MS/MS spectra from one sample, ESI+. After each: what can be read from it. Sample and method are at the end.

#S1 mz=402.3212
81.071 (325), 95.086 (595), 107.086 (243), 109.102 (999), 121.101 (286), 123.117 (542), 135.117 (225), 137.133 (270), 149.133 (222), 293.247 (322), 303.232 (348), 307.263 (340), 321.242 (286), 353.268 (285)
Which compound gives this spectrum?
C22H44NO5+; most likely C22H40O5 as [M+NH4]+. No structure assigned. It comes off at 10.8 min.
Peak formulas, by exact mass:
  353.268 C21H37O4+ (loss of CH7NO)
  321.242 C20H33O3+ (loss of C2H11NO2)
  307.263 C20H35O2+ (loss of C2H9NO3)
  303.232 C20H31O2+ (loss of C2H13NO3)
  293.247 C19H33O2+
  149.133 C11H17+
  137.133 C10H17+
  135.117 C10H15+
  123.117 C9H15+
  109.102 C8H13+
  107.086 C8H11+
  95.086 C7H11+
  81.071 C6H9+

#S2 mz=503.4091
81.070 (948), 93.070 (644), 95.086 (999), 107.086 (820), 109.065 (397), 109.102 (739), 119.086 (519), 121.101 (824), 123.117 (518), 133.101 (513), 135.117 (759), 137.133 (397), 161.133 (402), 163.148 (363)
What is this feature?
Composition C32H55O4+; not identified further. It comes off at 10.8 min.
Peak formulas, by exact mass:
  163.148 C12H19+
  161.133 C12H17+
  137.133 C10H17+
  135.117 C10H15+
  123.117 C9H15+
  119.086 C9H11+
  109.102 C8H13+
  109.065 C7H9O+
  107.086 C8H11+
  95.086 C7H11+
  93.070 C7H9+
  81.070 C6H9+

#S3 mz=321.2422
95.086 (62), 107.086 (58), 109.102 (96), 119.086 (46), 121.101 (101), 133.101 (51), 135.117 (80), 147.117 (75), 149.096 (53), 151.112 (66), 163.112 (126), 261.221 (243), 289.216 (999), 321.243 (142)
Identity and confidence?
Composition C20H33O3+; not identified further. It comes off at 10.9 min.
Peak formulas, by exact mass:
  321.243 precursor
  289.216 C19H29O2+ (loss of CH4O)
  261.221 C18H29O+ (loss of C2H4O2)
  163.112 C11H15O+
  151.112 C10H15O+
  149.096 C10H13O+
  147.117 C11H15+
  135.117 C10H15+
  119.086 C9H11+
  109.102 C8H13+
  107.086 C8H11+
  95.086 C7H11+

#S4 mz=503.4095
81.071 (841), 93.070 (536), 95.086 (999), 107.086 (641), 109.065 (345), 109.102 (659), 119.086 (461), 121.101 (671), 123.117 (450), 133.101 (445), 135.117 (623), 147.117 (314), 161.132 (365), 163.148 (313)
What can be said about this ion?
Composition C32H55O4+; not identified further. Class: Prenol lipids. It comes off at 10.9 min.
Peak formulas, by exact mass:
  163.148 C12H19+
  161.132 C12H17+
  147.117 C11H15+
  135.117 C10H15+
  123.117 C9H15+
  119.086 C9H11+
  109.102 C8H13+
  109.065 C7H9O+
  107.086 C8H11+
  95.086 C7H11+
  93.070 C7H9+
  81.071 C6H9+

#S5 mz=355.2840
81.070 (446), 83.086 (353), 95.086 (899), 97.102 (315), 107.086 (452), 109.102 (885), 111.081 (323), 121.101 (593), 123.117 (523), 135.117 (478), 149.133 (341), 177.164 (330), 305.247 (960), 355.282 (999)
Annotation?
Level 3: related to FA 18:2 ethyl ester, with +CH2O2 (+46.0055 Da). Ion C21H39O4+, neutral C21H38O4. The formula is firmer than the structure. It comes off at 10.9 min.
Peak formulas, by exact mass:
  355.282 precursor
  149.133 C11H17+
  135.117 C10H15+
  123.117 C9H15+
  111.081 C7H11O+
  109.102 C8H13+
  107.086 C8H11+
  97.102 C7H13+
  95.086 C7H11+
  83.086 C6H11+
  81.070 C6H9+

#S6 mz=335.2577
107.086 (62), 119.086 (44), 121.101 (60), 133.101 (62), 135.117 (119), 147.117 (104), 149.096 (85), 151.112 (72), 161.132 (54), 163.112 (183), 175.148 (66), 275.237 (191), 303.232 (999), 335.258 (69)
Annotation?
Composition C21H35O3+; not identified further. It comes off at 10.9 min.
Peak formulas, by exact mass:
  335.258 precursor
  303.232 C20H31O2+ (loss of CH4O)
  275.237 C19H31O+ (loss of C2H4O2)
  175.148 C13H19+
  163.112 C11H15O+
  161.132 C12H17+
  151.112 C10H15O+
  149.096 C10H13O+
  147.117 C11H15+
  135.117 C10H15+
  119.086 C9H11+
  107.086 C8H11+

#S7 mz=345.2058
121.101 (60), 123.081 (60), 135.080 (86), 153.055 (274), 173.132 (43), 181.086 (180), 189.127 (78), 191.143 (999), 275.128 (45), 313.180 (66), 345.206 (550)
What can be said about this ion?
Composition C21H29O4+; not identified further. It comes off at 11.0 min.
Peak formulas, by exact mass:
  345.206 precursor
  313.180 C20H25O3+ (loss of CH4O)
  275.128 C16H19O4+ (loss of C5H10)
  191.143 C13H19O+
  189.127 C13H17O+
  181.086 C10H13O3+
  173.132 C13H17+
  153.055 C8H9O3+
  135.080 C9H11O+

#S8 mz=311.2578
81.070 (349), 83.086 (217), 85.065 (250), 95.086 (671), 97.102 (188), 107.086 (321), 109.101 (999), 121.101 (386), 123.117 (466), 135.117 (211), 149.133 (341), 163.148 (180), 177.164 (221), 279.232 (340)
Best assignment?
Level 3: related to FA 18:2;O, with +CH2 (+14.0157 Da). Likely C19H34O3, observed as [M+H]+. Reads as one more CH2 (methylated form or homolog). The scaffold is a hypothesis. It comes off at 11.0 min.
Peak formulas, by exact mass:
  279.232 C18H31O2+ (loss of CH4O)
  177.164 C13H21+
  163.148 C12H19+
  149.133 C11H17+
  135.117 C10H15+
  123.117 C9H15+
  109.101 C8H13+
  107.086 C8H11+
  97.102 C7H13+
  95.086 C7H11+
  85.065 C5H9O+
  83.086 C6H11+
  81.070 C6H9+

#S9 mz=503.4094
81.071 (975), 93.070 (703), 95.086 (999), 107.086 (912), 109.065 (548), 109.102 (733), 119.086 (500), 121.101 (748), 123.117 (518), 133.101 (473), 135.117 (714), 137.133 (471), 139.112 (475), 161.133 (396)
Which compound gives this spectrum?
Composition C32H55O4+; not identified further. It comes off at 11.0 min.
Peak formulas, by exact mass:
  161.133 C12H17+
  139.112 C9H15O+
  137.133 C10H17+
  135.117 C10H15+
  123.117 C9H15+
  119.086 C9H11+
  109.102 C8H13+
  109.065 C7H9O+
  107.086 C8H11+
  95.086 C7H11+
  93.070 C7H9+
  81.071 C6H9+

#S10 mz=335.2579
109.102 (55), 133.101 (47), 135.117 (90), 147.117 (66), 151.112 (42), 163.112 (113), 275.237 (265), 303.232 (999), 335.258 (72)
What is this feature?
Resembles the [M+H]+ spectrum of a known compound (C=C1CCC2C(C)(C)CCCC2(C)C1CCC(=CC(=O)OC)COC(C)=O, m/z 377.2686); the precursor differs by -C2H2O. Likely C21H34O3, observed as [M+H]+. Treat the relationship as a lead only. It comes off at 11.0 min.
Peak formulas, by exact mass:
  335.258 precursor
  303.232 C20H31O2+ (loss of CH4O)
  275.237 C19H31O+ (loss of C2H4O2)
  151.112 C10H15O+
  147.117 C11H15+
  135.117 C10H15+
  109.102 C8H13+

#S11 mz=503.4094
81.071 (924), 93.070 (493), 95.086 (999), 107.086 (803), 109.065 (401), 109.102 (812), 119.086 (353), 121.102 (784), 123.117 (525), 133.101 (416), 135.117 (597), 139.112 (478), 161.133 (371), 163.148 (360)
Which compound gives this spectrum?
Composition C32H55O4+; not identified further. It comes off at 11.1 min.
Peak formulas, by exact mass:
  163.148 C12H19+
  161.133 C12H17+
  139.112 C9H15O+
  135.117 C10H15+
  123.117 C9H15+
  119.086 C9H11+
  109.102 C8H13+
  109.065 C7H9O+
  107.086 C8H11+
  95.086 C7H11+
  93.070 C7H9+
  81.071 C6H9+

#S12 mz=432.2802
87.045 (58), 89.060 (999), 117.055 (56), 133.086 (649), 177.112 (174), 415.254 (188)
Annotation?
Nonaethylene glycol, OCCOCCOCCOCCOCCOCCOCCOCCOCCO or a close isomer (C18H38O10, [M+NH4]+). Class: Organooxygen compounds. It comes off at 11.1 min.
Peak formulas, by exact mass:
  415.254 C18H39O10+ (loss of NH3)
  177.112 C8H17O4+
  117.055 C5H9O3+
  89.060 C4H9O2+
  87.045 C4H7O2+
Possible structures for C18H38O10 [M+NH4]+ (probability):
  Nonaethylene glycol, OCCOCCOCCOCCOCCOCCOCCOCCOCCO 0.43
  something else 0.57

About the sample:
Source given for the study: environmental samples
MS platform: Q Exactive
Material: seawater dissolved organic matter
Extract: PPL solid-phase extraction
Project: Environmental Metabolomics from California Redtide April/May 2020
